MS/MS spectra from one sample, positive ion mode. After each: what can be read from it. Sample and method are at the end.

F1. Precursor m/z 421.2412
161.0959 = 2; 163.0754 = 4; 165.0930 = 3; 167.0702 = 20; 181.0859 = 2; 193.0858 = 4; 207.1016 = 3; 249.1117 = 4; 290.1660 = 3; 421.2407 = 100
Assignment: Likely formula C18H38O9 ([M+Na]+, ion C18H38NaO9+). This ion alone may not settle the call. RT = 2.5 min.
Annotated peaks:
421.2407: precursor
207.1016: C12H15O3+
193.0858: C11H13O3+
181.0859: C10H13O3+
167.0702: C9H11O3+
163.0754: C10H11O2+
161.0959: C11H13O+

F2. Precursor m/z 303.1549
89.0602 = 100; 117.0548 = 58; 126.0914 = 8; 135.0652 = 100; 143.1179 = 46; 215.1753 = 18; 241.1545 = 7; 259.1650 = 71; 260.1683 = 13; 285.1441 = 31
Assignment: Ion formula C13H23N2O6+; adduct and structure open. RT = 2.7 min.
Annotated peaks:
285.1441: C13H21N2O5+ (loss of H2O)
259.1650: C12H23N2O4+ (loss of CO2)
241.1545: C12H21N2O3+ (loss of CH2O3)
215.1753: C11H23N2O2+ (loss of C2O4)
143.1179: C7H15N2O+ (loss of C6H8O5)
135.0652: C5H11O4+ (loss of C8H12N2O2)
126.0914: C7H12NO+ (loss of C6H11NO5)
117.0548: C5H9O3+ (loss of C8H14N2O3)
89.0602: C4H9O2+

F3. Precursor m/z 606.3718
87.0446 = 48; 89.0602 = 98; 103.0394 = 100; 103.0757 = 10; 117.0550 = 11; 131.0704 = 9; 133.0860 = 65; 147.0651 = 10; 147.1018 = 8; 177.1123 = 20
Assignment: Likely formula C26H52O14 ([M+NH4]+, ion C26H56NO14+). RT = 2.8 min.
Structure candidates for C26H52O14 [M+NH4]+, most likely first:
0.11 CCOC(=O)COCCOCCOCCOCCOCCOCCOCCOCCOCCOCCOCCO (in silico)
0.06 COC(=O)CCOCCOCCOCCOCCOCCOCCOCCOCCOCCOCCOCCO
0.83 none of these
Annotated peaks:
177.1123: C8H17O4+
147.1018: C7H15O3+
147.0651: C6H11O4+
131.0704: C6H11O3+
117.0550: C5H9O3+
103.0757: C5H11O2+
103.0394: C4H7O3+
89.0602: C4H9O2+
87.0446: C4H7O2+

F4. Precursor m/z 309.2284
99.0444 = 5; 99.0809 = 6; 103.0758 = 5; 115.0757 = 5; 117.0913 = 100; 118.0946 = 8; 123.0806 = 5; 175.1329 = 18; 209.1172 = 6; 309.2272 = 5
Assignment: Likely formula C15H32O6 ([M+H]+, ion C15H33O6+). RT = 2.9 min.
Structure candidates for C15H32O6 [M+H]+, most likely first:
0.09 OCCCOCCCOCCCOCCCOCCCO
0.05 PPG (5), CC(O)COC(C)COC(C)COC(C)COC(C)CO
0.86 none of these
Annotated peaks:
309.2272: precursor
175.1329: C9H19O3+ (loss of C6H14O3)
123.0806: C8H11O+ (loss of C7H22O5)
117.0913: C6H13O2+ (loss of C9H20O4)
115.0757: C6H11O2+ (loss of C9H22O4)
103.0758: C5H11O2+
99.0809: C6H11O+
99.0444: C5H7O2+

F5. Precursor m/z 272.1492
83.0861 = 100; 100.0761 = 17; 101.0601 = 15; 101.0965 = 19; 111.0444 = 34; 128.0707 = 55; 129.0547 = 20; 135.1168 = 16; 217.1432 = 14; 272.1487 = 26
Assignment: Ion formula probably C13H22NO5+. RT = 3.3 min.
Annotated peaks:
272.1487: precursor
217.1432: C11H21O4+ (loss of C2HNO)
135.1168: C10H15+ (loss of C3H7NO5)
129.0547: C6H9O3+ (loss of C7H13NO2)
128.0707: C6H10NO2+ (loss of C7H12O3)
111.0444: C6H7O2+ (loss of C7H15NO3)
101.0965: C6H13O+ (loss of C7H9NO4)
101.0601: C5H9O2+ (loss of C8H13NO3)
100.0761: C5H10NO+ (loss of C8H12O4)
83.0861: C6H11+ (loss of C7H11NO5)

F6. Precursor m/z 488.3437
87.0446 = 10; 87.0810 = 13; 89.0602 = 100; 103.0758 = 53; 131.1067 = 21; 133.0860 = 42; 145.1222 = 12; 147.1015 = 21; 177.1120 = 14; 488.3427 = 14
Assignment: Likely formula C22H46O10 ([M+NH4]+, ion C22H50NO10+). RT = 3.4 min.
Structure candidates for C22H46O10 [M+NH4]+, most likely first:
0.49 CCCOCCOCCOCCOCCOCCOCCOCCOCCOCCOC
0.14 COCCOCCOCCOCCOCCOCCOCCOCCOCCOC(C)C
0.37 none of these
Annotated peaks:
488.3427: precursor
177.1120: C8H17O4+
147.1015: C7H15O3+
145.1222: C8H17O2+
131.1067: C7H15O2+
103.0758: C5H11O2+
89.0602: C4H9O2+
87.0810: C5H11O+
87.0446: C4H7O2+

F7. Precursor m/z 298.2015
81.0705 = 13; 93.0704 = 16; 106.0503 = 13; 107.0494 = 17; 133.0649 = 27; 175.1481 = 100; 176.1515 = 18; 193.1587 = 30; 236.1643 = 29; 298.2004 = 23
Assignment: Ion formula probably C16H28NO4+. RT = 3.4 min.
Annotated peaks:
298.2004: precursor
236.1643: C14H22NO2+ (loss of C2H6O2)
193.1587: C13H21O+ (loss of C3H7NO3)
175.1481: C13H19+ (loss of C3H9NO4)
133.0649: C9H9O+ (loss of C7H19NO3)
107.0494: C7H7O+ (loss of C9H21NO3)
106.0503: C3H8NO3+ (loss of C13H20O)
93.0704: C7H9+
81.0705: C6H9+

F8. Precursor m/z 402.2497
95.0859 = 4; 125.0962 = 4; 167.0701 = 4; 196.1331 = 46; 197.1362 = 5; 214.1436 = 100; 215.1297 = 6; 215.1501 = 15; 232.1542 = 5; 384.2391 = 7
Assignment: Likely formula C20H35NO7 ([M+H]+, ion C20H36NO7+). RT = 3.7 min.
Structure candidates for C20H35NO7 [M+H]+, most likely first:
0.14 O=C(O)CCCCCCCC(=O)NCCOC(=O)CCCCCCCC(=O)O (in silico)
0.86 none of these
Annotated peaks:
384.2391: C20H34NO6+ (loss of H2O)
232.1542: C11H22NO4+ (loss of C9H14O3)
214.1436: C11H20NO3+ (loss of C9H16O4)
196.1331: C11H18NO2+
95.0859: C7H11+

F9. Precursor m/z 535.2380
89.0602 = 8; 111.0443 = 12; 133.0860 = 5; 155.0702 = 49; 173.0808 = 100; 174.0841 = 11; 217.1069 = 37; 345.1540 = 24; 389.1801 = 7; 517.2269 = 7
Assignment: Likely formula C24H38O13 ([M+H]+, ion C24H39O13+). Likely class: Carboxylic acids and derivatives. RT = 3.8 min.
Structure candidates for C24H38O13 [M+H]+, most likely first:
0.10 O=C(O)CCCCC(=O)OCCOCCOC(=O)CCCCC(=O)OCCOC(=O)CCCCC(=O)O (in silico)
0.90 none of these
Annotated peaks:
517.2269: C24H37O12+ (loss of H2O)
389.1801: C18H29O9+ (loss of C6H10O4)
345.1540: C16H25O8+ (loss of C8H14O5)
217.1069: C10H17O5+
173.0808: C8H13O4+
155.0702: C8H11O3+
111.0443: C6H7O2+
89.0602: C4H9O2+

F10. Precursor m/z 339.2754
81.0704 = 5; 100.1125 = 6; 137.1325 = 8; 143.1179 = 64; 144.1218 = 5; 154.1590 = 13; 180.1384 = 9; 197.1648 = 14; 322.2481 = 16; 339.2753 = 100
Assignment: Likely formula C18H34N4O2 ([M+H]+, ion C18H35N4O2+). RT = 3.8 min.
Structure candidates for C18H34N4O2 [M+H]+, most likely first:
0.20 CC1(C)CC(N=C=O)CC(C)(CNC(=O)NCCCCCCN)C1 (in silico)
0.80 none of these
Annotated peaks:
339.2753: precursor
322.2481: C18H32N3O2+ (loss of NH3)
197.1648: C11H21N2O+ (loss of C7H14N2O)
180.1384: C11H18NO+ (loss of C7H17N3O)
154.1590: C10H20N+ (loss of C8H15N3O2)
143.1179: C7H15N2O+ (loss of C11H20N2O)
137.1325: C10H17+
100.1125: C6H14N+
81.0704: C6H9+

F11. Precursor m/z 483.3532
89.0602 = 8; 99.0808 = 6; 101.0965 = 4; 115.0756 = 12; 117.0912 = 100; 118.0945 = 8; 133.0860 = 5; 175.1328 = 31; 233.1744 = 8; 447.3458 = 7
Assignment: Ion formula C24H51O9+; adduct and structure open. RT = 3.9 min.
Annotated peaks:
233.1744: C12H25O4+
175.1328: C9H19O3+
117.0912: C6H13O2+
115.0756: C6H11O2+
99.0808: C6H11O+
89.0602: C4H9O2+

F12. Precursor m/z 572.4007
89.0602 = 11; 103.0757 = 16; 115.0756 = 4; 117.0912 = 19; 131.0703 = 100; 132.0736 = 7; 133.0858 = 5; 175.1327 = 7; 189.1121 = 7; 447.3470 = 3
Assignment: Likely formula C27H54O11 ([M+NH4]+, ion C27H58NO11+). RT = 4.3 min.
Structure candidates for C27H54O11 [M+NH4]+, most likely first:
0.21 CC(O)COC(C)COC(C)COC(C)COC(C)COC(C)COC(C)COC(C)COC(C)C(=O)O (in silico)
0.06 CC(O)COC(C)COC(C)COC(C)C(=O)OC(C)COC(C)COC(C)COC(C)COC(C)CO
0.04 CC(O)COC(C)COC(C)COC(C)COC(C)COC(C)COC(C)COC(C)COCCC(=O)O
0.69 none of these
Annotated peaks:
189.1121: C9H17O4+
175.1327: C9H19O3+
131.0703: C6H11O3+
117.0912: C6H13O2+
103.0757: C5H11O2+
89.0602: C4H9O2+

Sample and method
Species: Homo sapiens
Instrument: Q Exactive
Study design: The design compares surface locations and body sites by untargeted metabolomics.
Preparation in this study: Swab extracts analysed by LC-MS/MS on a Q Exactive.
Material: skin swab
Area: left
Project: MS Human habitat Group 3
